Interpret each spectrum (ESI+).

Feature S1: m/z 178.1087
strong (>30%): 137.0821 [C6H9N4+ loss of C2H3N] 161.0822 [C8H9N4+ loss of NH3] 178.1086 [C8H12N5+ (precursor)] 96.0555 [C4H6N3+ loss of C4H6N2] 95.0602 [C5H7N2+ loss of C3H5N3] 120.0555 [C6H6N3+ loss of C2H6N2]
medium (5-30%): 68.0494 [C4H6N+] 110.0712 [C5H8N3+ loss of C3H4N2] 69.0446 [C3H5N2+] 136.0869 [C7H10N3+ loss of CH2N2] 59.0603 [C2H7N2+] 121.0633 [C6H7N3+•] 93.0447 [C5H5N2+ loss of C3H7N3] 124.0869 [C6H10N3+ loss of C2H2N2] 54.0338 [C3H4N+] 136.0744 122.0712 [C6H8N3+ loss of C2H4N2] 55.0291 [C2H3N2+]
Assignment: The ion is C8H12N5+. Estimated probability 1.00. Eluted at 13.3 min.

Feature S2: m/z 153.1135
strong (>30%): 112.0868 [C5H10N3+ loss of C2H3N] 110.0711 [C5H8N3+ loss of C2H5N] 136.0869 [C7H10N3+ loss of NH3] 153.1134 [C7H13N4+ (precursor)] 111.0789 95.0601 [C5H7N2+ loss of C2H6N2] 54.0337 [C3H4N+ loss of C4H9N3]
medium (5-30%): 70.0649 [C4H8N+ loss of C3H5N3] 68.0493 [C4H6N+ loss of C3H7N3] 71.0602 [C3H7N2+ loss of C4H6N2] 111.0915 [C6H11N2+ loss of CH2N2] 85.0758 [C4H9N2+ loss of C3H4N2] 59.0602 [C2H7N2+ loss of C5H6N2] 109.0759 [C6H9N2+ loss of CH4N2] 83.0601 [C4H7N2+ loss of C3H6N2] 96.0680 112.0504 123.0745
Assignment: The ion is C7H13N4+. Estimated probability 0.98. Eluted at 13.3 min.

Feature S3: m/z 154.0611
strong (>30%): 85.0394 [C3H5N2O+ loss of C3H3NO] 154.0611 [C6H8N3O2+ (precursor)] 58.0286 [C2H4NO+ loss of C4H4N2O] 112.0868 113.0344 [C4H5N2O2+ loss of C2H3N]
medium (5-30%): 112.0504 [C4H6N3O+ loss of C2H2O] 127.0501 [C5H7N2O2+ loss of HCN] 71.0601 [C3H7N2+ loss of C3HNO2] 136.0869 95.0601 [C5H7N2+ loss of CHNO2] 99.0551 [C4H7N2O+ loss of C2HNO] 111.0915 72.0441 [C3H6NO+ loss of C3H2N2O] 56.0494 [C3H6N+ loss of C3H2N2O2] 84.0442 [C4H6NO+ loss of C2H2N2O] 70.0649 [C4H8N+ loss of C2N2O2] 54.0337 [C3H4N+] 137.0901
Assignment: The ion is C6H8N3O2+. Estimated probability 0.98. Eluted at 13.3 min.

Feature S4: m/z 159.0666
strong (>30%): 66.0336 [C4H4N+ loss of C4H3N3] 159.0665 [C8H7N4+ (precursor)] 118.0397 [C6H4N3+ loss of C2H3N]
medium (5-30%): 136.0504 77.0132 [C4HN2+ loss of C4H6N2] 67.0288 [C3H3N2+ loss of C5H4N2] 56.0493 132.0555 [C7H6N3+ loss of HCN] 91.0288 [C5H3N2+ loss of C3H4N2]
weak (<5%): 109.0395 105.0446 107.0603 119.0477 131.0853
Assignment: The ion is C8H7N4+. Estimated probability 0.94. Eluted at 13.2 min.

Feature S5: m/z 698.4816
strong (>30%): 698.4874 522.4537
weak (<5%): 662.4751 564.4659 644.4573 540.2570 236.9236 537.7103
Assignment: No annotation. Eluted at 13.3 min.

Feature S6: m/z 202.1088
strong (>30%): 161.0822 [C8H9N4+ loss of C2H3N] 202.1087 [C10H12N5+ (precursor)]
medium (5-30%): 120.0555 [C6H6N3+ loss of C4H6N2] 179.0927 93.0446 [C5H5N2+] 79.0289 [C4H3N2+] 121.0634 134.0713 [C7H8N3+ loss of C3H4N2] 68.0494 [C4H6N+]
weak (<5%): 119.0603 [C7H7N2+ loss of C3H5N3] 96.0443 162.0900 95.0603 54.0338 175.0978 173.0822 132.0555 67.0290
Assignment: The ion is C10H12N5+. Estimated probability 0.99. Eluted at 13.3 min.

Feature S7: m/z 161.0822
strong (>30%): 161.0821 [C8H9N4+ (precursor)] 120.0554 [C6H6N3+ loss of C2H3N] 121.0632 [C6H7N3+•] 79.0288 [C4H3N2+ loss of C4H6N2] 93.0445 [C5H5N2+ loss of C3H4N2]
medium (5-30%): 134.0712 [C7H8N3+ loss of HCN] 68.0492 [C4H6N+ loss of C4H3N3] 138.0661 67.0289 [C3H3N2+ loss of C5H6N2] 96.0441 119.0602 [C7H7N2+ loss of CH2N2] 66.0336 [C4H4N+ loss of C4H5N3] 54.0337 [C3H4N+] 52.0181 [C3H2N+] 107.0602 [C6H7N2+ loss of C2H2N2]
weak (<5%): 81.0445 [C4H5N2+ loss of C4H4N2] 95.0601 [C5H7N2+ loss of C3H2N2] 94.0523
Assignment: The ion is C8H9N4+. Estimated probability 1.00. Eluted at 13.3 min.

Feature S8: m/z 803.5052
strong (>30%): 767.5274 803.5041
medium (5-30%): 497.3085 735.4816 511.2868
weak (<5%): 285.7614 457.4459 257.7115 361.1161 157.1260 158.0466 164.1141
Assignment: No confident match or formula. Eluted at 13.2 min.

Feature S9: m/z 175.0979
strong (>30%): 175.0975 [C9H11N4+ (precursor)] 134.0711 [C7H8N3+ loss of C2H3N] 135.0788 [C7H9N3+•]
medium (5-30%): 93.0445 [C5H5N2+ loss of C4H6N2] 93.0400 92.0366 [C5H4N2+•] 134.0664 148.0867 [C8H10N3+ loss of HCN] 83.0601 [C4H7N2+ loss of C5H4N2] 107.0601 [C6H7N2+ loss of C3H4N2] 66.0336 [C4H4N+] 133.0633 [C7H7N3+•]
weak (<5%): 95.0601 [C5H7N2+ loss of C4H4N2] 94.0523 108.0679 65.0258 80.0492 [C5H6N+ loss of C4H5N3] 122.0711 [C6H8N3+ loss of C3H3N]
Assignment: The ion is C9H11N4+. Estimated probability 0.99. Eluted at 13.3 min.

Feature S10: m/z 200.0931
strong (>30%): 66.0337 [C4H4N+] 136.0505 118.0398 [C6H4N3+ loss of C4H6N2] 159.0665 [C8H7N4+ loss of C2H3N] 200.0929 [C10H10N5+ (precursor)] 160.0743 [C8H8N4+•]
medium (5-30%): 133.0634 [C7H7N3+•] 109.0396 56.0494 [C3H6N+] 132.0556 [C7H6N3+ loss of C3H4N2] 177.0770 173.0820 [C9H9N4+ loss of HCN]
weak (<5%): 120.0555 [C6H6N3+ loss of C4H4N2] 77.0133 67.0290 107.0603 158.0712 91.0289
Assignment: The ion is C10H10N5+. Estimated probability 1.00. Eluted at 13.2 min.

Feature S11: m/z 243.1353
strong (>30%): 161.0821 [C8H9N4+ loss of C4H6N2] 202.1086 [C10H12N5+ loss of C2H3N] 220.1191
medium (5-30%): 179.0926 243.1352 [C12H15N6+ (precursor)] 120.0555 [C6H6N3+]
weak (<5%): 93.0447
Assignment: The ion is C12H15N6+. This ion alone may not settle the call. Estimated probability 0.98. Eluted at 13.3 min.

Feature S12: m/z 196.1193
strong (>30%): 113.0820 [C4H9N4+ loss of C4H5NO] 155.0927 [C6H11N4O+ loss of C2H3N] 137.0821 [C6H9N4+ loss of C2H5NO] 179.0927 [C8H11N4O+ loss of NH3]
medium (5-30%): 196.1194 [C8H14N5O+ (precursor)] 71.0601 [C3H7N2+] 161.0823 [C8H9N4+ loss of H2O + NH3] 95.0602 [C5H7N2+] 96.0554 [C4H6N3+] 178.1087 [C8H12N5+ loss of H2O] 179.1120
weak (<5%): 112.0868 [C5H10N3+ loss of C3H4N2O] 138.1024 72.0442 154.1086 122.0712 68.0493 162.0856
Assignment: The ion is C8H14N5O+. Estimated probability 0.99. Eluted at 13.3 min.

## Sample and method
MS platform: Orbitrap Fusion Lumos
Material: algal extract
Method: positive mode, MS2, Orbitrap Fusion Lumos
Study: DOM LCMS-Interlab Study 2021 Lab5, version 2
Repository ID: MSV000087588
